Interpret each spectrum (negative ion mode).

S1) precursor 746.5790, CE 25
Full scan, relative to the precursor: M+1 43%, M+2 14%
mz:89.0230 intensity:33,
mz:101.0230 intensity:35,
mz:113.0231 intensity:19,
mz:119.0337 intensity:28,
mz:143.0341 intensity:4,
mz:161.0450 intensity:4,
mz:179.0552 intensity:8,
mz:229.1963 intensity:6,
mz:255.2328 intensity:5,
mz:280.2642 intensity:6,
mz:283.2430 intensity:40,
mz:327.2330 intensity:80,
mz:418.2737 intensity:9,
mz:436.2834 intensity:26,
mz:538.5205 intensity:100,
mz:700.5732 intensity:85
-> The ion is C41H80NO10-. RT 9.0 min.
Peak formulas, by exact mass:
  700.5732 = C40H78NO8- (CH2O2 lost)
  538.5205 = C34H68NO3-
  327.2330 = C22H31O2-
  283.2430 = C21H31-
  280.2642 = C18H34NO-
  255.2328 = C16H31O2-
  229.1963 = C17H25-
  179.0552 = C6H11O6-
  161.0450 = C6H9O5-
  143.0341 = C6H7O4-

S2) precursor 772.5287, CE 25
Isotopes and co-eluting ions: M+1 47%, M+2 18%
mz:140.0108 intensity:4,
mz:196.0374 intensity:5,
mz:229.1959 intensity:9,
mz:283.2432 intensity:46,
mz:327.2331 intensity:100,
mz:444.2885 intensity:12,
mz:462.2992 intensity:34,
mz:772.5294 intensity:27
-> The ion is C45H75NO7P-. Class: Glycerophospholipids. RT 9.0 min.
Peak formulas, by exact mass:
  772.5294 = C45H75NO7P- precursor
  462.2992 = C23H45NO6P-
  444.2885 = C23H43NO5P-
  327.2331 = C22H31O2-
  283.2432 = C21H31-
  229.1959 = C17H25-
  196.0374 = C5H11NO5P-
  140.0108 = C2H7NO4P-

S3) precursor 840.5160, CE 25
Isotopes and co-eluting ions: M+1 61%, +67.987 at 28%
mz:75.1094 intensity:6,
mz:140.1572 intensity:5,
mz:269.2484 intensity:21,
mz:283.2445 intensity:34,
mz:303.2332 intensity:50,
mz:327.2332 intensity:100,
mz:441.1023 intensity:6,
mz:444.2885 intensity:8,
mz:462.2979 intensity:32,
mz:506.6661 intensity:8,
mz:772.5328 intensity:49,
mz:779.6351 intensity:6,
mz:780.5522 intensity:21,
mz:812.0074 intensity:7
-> [M-H+HCOONa]- of PE O-40:8, C45H76NO7P. This ion alone may not settle the call. RT 9.0 min.
Peak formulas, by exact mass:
  327.2332 = C22H31O2-
  303.2332 = C20H31O2-
  269.2484 = C17H33O2-

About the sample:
Source: Homo sapiens
MS platform: Thermo Q Exactive Orbitrap
Study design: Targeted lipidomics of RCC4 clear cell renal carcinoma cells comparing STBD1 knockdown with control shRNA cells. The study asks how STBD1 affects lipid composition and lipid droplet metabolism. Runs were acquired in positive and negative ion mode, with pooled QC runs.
Strain: RCC4
Material: renal cancer cells
Extract: methanol-chloroform lipid extraction
Method: negative ion mode
Medium: DMEM with 10% fetal bovine serum
Genotype: STBD1 knockdown (shSTBD1)
Data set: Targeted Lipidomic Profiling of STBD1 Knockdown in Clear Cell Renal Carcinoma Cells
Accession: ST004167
